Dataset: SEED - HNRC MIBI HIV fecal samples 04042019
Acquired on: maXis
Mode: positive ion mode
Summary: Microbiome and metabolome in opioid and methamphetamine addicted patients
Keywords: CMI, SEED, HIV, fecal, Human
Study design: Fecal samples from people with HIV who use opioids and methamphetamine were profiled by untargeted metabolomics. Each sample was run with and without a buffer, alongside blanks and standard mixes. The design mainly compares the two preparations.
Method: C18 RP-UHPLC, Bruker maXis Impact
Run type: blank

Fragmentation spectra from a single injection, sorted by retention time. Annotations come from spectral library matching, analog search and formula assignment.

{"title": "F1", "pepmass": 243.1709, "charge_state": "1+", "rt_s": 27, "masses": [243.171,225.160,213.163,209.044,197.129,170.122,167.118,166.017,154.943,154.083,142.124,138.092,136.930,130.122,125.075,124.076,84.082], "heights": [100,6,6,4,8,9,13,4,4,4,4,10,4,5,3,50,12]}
Level 4: C12H22N2O3 | [M+H]+.
Peaks: m/z 84.082 C5H10N+ | m/z 124.076 C7H10NO+ | m/z 130.122 C7H16NO+ | m/z 138.092 C8H12NO+ | m/z 142.124 C8H16NO+ | m/z 167.118 C9H15N2O+ (C3H8O2 lost) | m/z 197.129 C10H17N2O2+ (C2H6O lost) | m/z 225.160 C12H21N2O2+ (H2O lost) | m/z 243.171 C12H23N2O3+ (precursor)

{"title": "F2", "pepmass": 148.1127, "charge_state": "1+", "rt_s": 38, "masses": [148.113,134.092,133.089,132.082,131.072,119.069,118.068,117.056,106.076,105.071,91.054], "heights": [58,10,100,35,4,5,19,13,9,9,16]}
Ion C10H14N+, likely [M+H]+ of C10H13N; structure open. Confidence 0.97.
Possible structures for C10H13N [M+H]+ (probability): Actinidine, Cc1cncc2c1CCC2C: 0.11 | something else: 0.89
Peaks: m/z 91.054 C7H7+ (C3H7N lost) | m/z 105.071 C8H9+ (C2H5N lost) | m/z 132.082 C9H10N+ (CH4 lost) | m/z 148.113 C10H14N+ (precursor)

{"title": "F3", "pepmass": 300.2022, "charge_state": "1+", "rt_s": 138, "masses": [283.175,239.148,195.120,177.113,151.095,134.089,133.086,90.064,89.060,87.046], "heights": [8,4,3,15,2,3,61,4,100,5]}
C12H26O7, seen as [M+NH4]+; assigned to Hexaethylene glycol, OCCOCCOCCOCCOCCOCCO. Likely class: Organooxygen compounds. Confidence 0.94.
Possible structures for C12H26O7 [M+NH4]+ (probability): Hexaethylene glycol, OCCOCCOCCOCCOCCOCCO: 0.94 | something else: 0.06
Peaks: m/z 87.046 C4H7O2+ | m/z 89.060 C4H9O2+ from *CCOCCO | m/z 283.175 C12H27O7+ (NH3 lost)

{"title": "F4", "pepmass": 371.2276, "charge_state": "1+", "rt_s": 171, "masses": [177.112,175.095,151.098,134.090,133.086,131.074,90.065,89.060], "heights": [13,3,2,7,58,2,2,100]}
C16H34O9, seen as [M+H]+; assigned to Octaethylene glycol, OCCOCCOCCOCCOCCOCCOCCOCCO. Likely class: Organooxygen compounds. Confidence 0.92.
Possible structures for C16H34O9 [M+H]+ (probability): Octaethylene glycol, OCCOCCOCCOCCOCCOCCOCCOCCO: 0.92 | something else: 0.08
Peaks: m/z 89.060 C4H9O2+ from *CCOCCO

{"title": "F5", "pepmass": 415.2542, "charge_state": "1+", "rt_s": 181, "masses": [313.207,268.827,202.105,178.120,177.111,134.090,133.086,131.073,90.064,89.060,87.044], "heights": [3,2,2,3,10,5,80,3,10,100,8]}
Formula C18H38O10, ion [M+H]+. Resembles Nonaethylene glycol (OCCOCCOCCOCCOCCOCCOCCOCCOCCO) but not peak for peak; possibly an isomer. Class: Organic oxygen compounds > Organooxygen compounds.
Peaks: m/z 87.044 C4H7O2+ | m/z 89.060 C4H9O2+

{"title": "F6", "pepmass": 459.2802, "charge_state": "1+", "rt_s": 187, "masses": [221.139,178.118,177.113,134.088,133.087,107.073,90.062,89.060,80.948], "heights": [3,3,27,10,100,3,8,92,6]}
C20H42O11, [M+H]+: decaethylene glycol or an isomer (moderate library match). OCCOCCOCCOCCOCCOCCOCCOCCOCCOCCO. Compound class: Organic oxygen compounds / Organooxygen compounds.
Peaks: m/z 89.060 C4H9O2+

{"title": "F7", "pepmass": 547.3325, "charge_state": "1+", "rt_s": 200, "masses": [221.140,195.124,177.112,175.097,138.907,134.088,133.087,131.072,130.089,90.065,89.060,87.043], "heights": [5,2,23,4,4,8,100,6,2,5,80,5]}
Composition C24H51O13+; not identified further. Likely class: Organooxygen compounds. Confidence 0.99.
Peaks: m/z 89.060 C4H9O2+

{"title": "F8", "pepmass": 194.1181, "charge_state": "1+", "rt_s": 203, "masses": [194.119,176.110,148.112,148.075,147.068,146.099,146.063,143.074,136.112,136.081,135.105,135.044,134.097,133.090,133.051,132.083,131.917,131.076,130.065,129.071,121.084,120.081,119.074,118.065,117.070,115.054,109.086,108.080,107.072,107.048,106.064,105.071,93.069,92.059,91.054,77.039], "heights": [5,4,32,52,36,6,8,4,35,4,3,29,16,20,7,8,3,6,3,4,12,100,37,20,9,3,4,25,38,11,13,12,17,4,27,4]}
Ion C11H16NO2+, likely [M+H]+ of C11H15NO2; structure open. Likely class: Benzene and substituted derivatives. Confidence 1.00.
Possible structures for C11H15NO2 [M+H]+ (probability): N-(2-ethyl-6-methylphenyl)-2-hydroxyacetamide, CCc1cccc(C)c1NC(=O)CO: 0.07 | N-ethyl-2-hydroxy-N-(3-methylphenyl)acetamide, CCN(C(=O)CO)c1cccc(C)c1: 0.05 | something else: 0.88
Peaks: m/z 91.054 C7H7+ | m/z 93.069 C7H9+ | m/z 105.071 C8H9+ (C3H7NO2 lost) | m/z 106.064 C7H8N+ (C4H8O2 lost) | m/z 107.048 C7H7O+ (C4H9NO lost) | m/z 108.080 C7H10N+ (C4H6O2 lost) | m/z 117.070 C9H9+ (C2H7NO2 lost) | m/z 118.065 C8H8N+ (C3H8O2 lost) | m/z 120.081 C8H10N+ (C3H6O2 lost) | m/z 135.044 C8H7O2+ (C3H9N lost) | m/z 136.112 C9H14N+ (C2H2O2 lost) | m/z 148.112 C10H14N+ (CH2O2 lost) | m/z 194.119 C11H16NO2+ (precursor)

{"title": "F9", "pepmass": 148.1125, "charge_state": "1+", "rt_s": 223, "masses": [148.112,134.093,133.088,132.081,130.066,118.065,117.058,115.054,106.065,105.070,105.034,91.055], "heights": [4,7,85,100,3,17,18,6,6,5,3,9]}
Composition C10H14N+; not identified further. Confidence 1.00.
Peaks: m/z 91.055 C7H7+ (C3H7N lost) | m/z 105.070 C8H9+ (C2H5N lost) | m/z 106.065 C7H8N+ (C3H6 lost) | m/z 118.065 C8H8N+ (C2H6 lost) | m/z 132.081 C9H10N+ (CH4 lost) | m/z 148.112 C10H14N+ (precursor)

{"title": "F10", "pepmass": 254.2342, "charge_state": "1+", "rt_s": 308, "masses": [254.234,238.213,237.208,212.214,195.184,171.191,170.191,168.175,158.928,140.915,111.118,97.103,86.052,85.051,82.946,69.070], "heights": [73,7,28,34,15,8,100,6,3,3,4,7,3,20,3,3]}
Ion C13H28N5+, likely [M+H]+ of C13H27N5; structure open. Confidence 0.92.
Peaks: m/z 97.103 C7H13+ | m/z 111.118 C8H15+ | m/z 168.175 C11H22N+ (C2H6N4 lost) | m/z 170.191 C11H24N+ (C2H4N4 lost) | m/z 195.184 C12H23N2+ (CH5N3 lost) | m/z 212.214 C12H26N3+ (CH2N2 lost) | m/z 237.208 C13H25N4+ (NH3 lost) | m/z 254.234 C13H28N5+ (precursor)

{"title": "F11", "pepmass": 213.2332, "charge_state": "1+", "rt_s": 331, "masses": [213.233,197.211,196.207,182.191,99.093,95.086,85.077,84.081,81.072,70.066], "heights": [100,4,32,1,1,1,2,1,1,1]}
Ion C13H29N2+, likely [M+H]+ of C13H28N2; structure open. Confidence 0.86.
Peaks: m/z 85.077 C4H9N2+ | m/z 95.086 C7H11+ | m/z 196.207 C13H26N+ (NH3 lost) | m/z 213.233 C13H29N2+ (precursor)

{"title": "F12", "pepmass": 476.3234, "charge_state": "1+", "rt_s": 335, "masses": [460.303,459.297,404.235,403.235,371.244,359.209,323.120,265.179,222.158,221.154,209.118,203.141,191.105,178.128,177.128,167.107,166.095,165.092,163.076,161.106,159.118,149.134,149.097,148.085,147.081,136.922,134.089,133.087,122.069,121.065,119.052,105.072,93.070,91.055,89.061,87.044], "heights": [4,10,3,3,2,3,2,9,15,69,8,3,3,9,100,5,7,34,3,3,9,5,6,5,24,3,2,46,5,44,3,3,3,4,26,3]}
Ion C24H46NO8+, likely [M+NH4]+ of C24H42O8; structure open. Likely class: Benzene and substituted derivatives. Confidence 0.97.
Possible structures for C24H42O8 [M+NH4]+ (probability): CC(C)(C)c1ccc(OCCOCCOCCOCCOCCOCCOCCO)cc1 (in silico): 0.20 | something else: 0.80
Peaks: m/z 89.061 C4H9O2+ | m/z 121.065 C8H9O+ | m/z 149.097 C10H13O+ | m/z 149.134 C11H17+ | m/z 159.118 C12H15+ | m/z 167.107 C10H15O2+ | m/z 177.128 C12H17O+ | m/z 209.118 C12H17O3+ | m/z 459.297 C24H43O8+ (NH3 lost)

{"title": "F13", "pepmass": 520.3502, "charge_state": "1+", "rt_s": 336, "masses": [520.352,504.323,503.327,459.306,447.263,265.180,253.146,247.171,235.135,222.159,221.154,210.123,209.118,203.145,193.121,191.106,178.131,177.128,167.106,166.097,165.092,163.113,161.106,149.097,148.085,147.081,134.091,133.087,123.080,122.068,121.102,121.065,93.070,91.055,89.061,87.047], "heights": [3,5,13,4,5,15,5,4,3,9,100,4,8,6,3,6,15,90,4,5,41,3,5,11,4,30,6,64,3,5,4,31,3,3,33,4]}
Ion C26H50NO9+, likely [M+NH4]+ of C26H46O9; structure open. Confidence 0.91.
Possible structures for C26H46O9 [M+NH4]+ (probability): CC(C)(C)c1ccc(OCCOCCOCCOCCOCCOCCOCCOCCO)cc1 (in silico): 0.13 | something else: 0.87
Peaks: m/z 89.061 C4H9O2+ | m/z 121.065 C8H9O+ | m/z 149.097 C10H13O+ | m/z 177.128 C12H17O+ | m/z 191.106 C12H15O2+ | m/z 203.145 C14H19O+ | m/z 209.118 C12H17O3+ | m/z 247.171 C16H23O2+ | m/z 265.180 C16H25O3+ | m/z 447.263 C22H39O9+ (C4H11N lost) | m/z 503.327 C26H47O9+ (NH3 lost) | m/z 520.352 C26H50NO9+ (precursor)

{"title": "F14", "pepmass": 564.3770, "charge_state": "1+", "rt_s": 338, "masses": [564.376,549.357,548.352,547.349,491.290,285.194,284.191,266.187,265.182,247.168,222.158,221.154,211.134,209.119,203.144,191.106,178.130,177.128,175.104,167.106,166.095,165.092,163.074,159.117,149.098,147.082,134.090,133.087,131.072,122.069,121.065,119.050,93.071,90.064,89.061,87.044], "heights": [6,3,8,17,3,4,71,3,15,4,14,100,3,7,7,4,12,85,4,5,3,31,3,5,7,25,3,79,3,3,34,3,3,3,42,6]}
Ion C28H54NO10+, likely [M+NH4]+ of C28H50O10; structure open. Likely class: Benzene and substituted derivatives. Confidence 0.95.
Possible structures for C28H50O10 [M+NH4]+ (probability): CC(C)(C)c1ccc(OCCOCCOCCOCCOCCOCCOCCOCCOCCO)cc1 (in silico): 0.19 | something else: 0.81
Peaks: m/z 87.044 C4H7O2+ | m/z 89.061 C4H9O2+ | m/z 121.065 C8H9O+ | m/z 159.117 C12H15+ | m/z 167.106 C10H15O2+ | m/z 177.128 C12H17O+ | m/z 203.144 C14H19O+ | m/z 209.119 C12H17O3+ | m/z 247.168 C16H23O2+ | m/z 265.182 C16H25O3+ | m/z 547.349 C28H51O10+ (NH3 lost) | m/z 564.376 C28H54NO10+ (precursor)

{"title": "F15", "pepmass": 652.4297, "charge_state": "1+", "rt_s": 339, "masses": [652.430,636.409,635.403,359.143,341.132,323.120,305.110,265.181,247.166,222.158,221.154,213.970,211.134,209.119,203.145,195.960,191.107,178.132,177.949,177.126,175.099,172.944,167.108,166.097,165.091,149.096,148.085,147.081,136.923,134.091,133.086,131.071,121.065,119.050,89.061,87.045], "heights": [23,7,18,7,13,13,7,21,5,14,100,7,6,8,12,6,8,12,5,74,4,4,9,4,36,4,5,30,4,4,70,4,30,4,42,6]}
Ion C32H62NO12+, likely [M+NH4]+ of C32H58O12; structure open. Likely class: Benzene and substituted derivatives. Confidence 0.90.
Possible structures for C32H58O12 [M+NH4]+ (probability): CC(C)(C)c1ccc(OCCOCCOCCOCCOCCOCCOCCOCCOCCOCCOCCO)cc1 (in silico): 0.22 | something else: 0.78
Peaks: m/z 87.045 C4H7O2+ | m/z 89.061 C4H9O2+ | m/z 121.065 C8H9O+ | m/z 149.096 C10H13O+ | m/z 167.108 C10H15O2+ | m/z 191.107 C12H15O2+ | m/z 203.145 C14H19O+ | m/z 209.119 C12H17O3+ | m/z 211.134 C12H19O3+ | m/z 265.181 C16H25O3+ | m/z 305.110 C9H21O11+ | m/z 635.403 C32H59O12+ (NH3 lost) | m/z 652.430 C32H62NO12+ (precursor)

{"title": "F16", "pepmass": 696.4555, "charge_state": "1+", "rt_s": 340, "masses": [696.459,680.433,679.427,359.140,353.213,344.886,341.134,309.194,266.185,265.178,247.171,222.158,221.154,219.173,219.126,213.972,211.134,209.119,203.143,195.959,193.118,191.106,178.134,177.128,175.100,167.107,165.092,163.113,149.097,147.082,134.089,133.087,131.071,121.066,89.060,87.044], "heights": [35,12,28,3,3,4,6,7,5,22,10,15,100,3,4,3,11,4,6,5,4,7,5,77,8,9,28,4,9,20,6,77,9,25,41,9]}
Ion C34H66NO13+, likely [M+NH4]+ of C34H62O13; structure open. Likely class: Benzene and substituted derivatives. Confidence 0.95.
Possible structures for C34H62O13 [M+NH4]+ (probability): CC(C)(C)c1ccc(OCCOCCOCCOCCOCCOCCOCCOCCOCCOCCOCCOCCO)cc1 (in silico): 0.20 | Cc1ccc(C(C)C)c(OCCOCCOCCOCCOCCOCCOCCOCCOCCOCCOCCOCCO)c1: 0.06 | something else: 0.74
Peaks: m/z 87.044 C4H7O2+ | m/z 89.060 C4H9O2+ | m/z 121.066 C8H9O+ | m/z 149.097 C10H13O+ | m/z 167.107 C10H15O2+ | m/z 177.128 C12H17O+ | m/z 191.106 C12H15O2+ | m/z 203.143 C14H19O+ | m/z 211.134 C12H19O3+ | m/z 247.171 C16H23O2+ | m/z 265.178 C16H25O3+ | m/z 679.427 C34H63O13+ (NH3 lost) | m/z 696.459 C34H66NO13+ (precursor)

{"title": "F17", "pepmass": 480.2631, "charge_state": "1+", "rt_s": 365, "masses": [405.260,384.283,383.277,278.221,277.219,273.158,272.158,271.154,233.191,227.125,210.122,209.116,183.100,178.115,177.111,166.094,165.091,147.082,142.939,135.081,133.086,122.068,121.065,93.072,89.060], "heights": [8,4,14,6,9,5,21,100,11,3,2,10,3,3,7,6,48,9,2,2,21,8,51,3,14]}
Ion C22H42NO8S+, likely [M+NH4]+ of C22H38O8S; structure open. Likely class: Benzene and substituted derivatives. Confidence 0.99.
Possible structures for C22H38O8S [M+NH4]+ (probability): CC(C)(C)CC(C)(C)c1ccc(OCCOCCOCCOCCOS(=O)(=O)O)cc1 (in silico): 0.22 | something else: 0.78
Peaks: m/z 89.060 C4H9O2+ | m/z 121.065 C8H9O+ | m/z 209.116 C12H17O3+ | m/z 271.154 C14H23O5+ | m/z 383.277 C22H39O5+ (H3NO3S lost)

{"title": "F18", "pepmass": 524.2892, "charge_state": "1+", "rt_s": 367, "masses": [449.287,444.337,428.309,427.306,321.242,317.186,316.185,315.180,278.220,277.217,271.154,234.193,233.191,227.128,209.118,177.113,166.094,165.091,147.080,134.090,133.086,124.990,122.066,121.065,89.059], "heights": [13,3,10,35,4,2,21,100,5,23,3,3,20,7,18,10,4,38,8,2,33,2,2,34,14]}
Ion C24H46NO9S+, likely [M+NH4]+ of C24H42O9S; structure open. Likely class: Benzene and substituted derivatives. Confidence 0.97.
Possible structures for C24H42O9S [M+NH4]+ (probability): CC(C)(C)CC(C)(C)c1ccc(OCCOCCOCCOCCOCCOS(=O)(=O)O)cc1 (in silico): 0.21 | something else: 0.79
Peaks: m/z 89.059 C4H9O2+ | m/z 121.065 C8H9O+ | m/z 209.118 C12H17O3+ | m/z 227.128 C12H19O4+ | m/z 277.217 C18H29O2+ | m/z 315.180 C16H27O6+ | m/z 427.306 C24H43O6+ (H3NO3S lost)
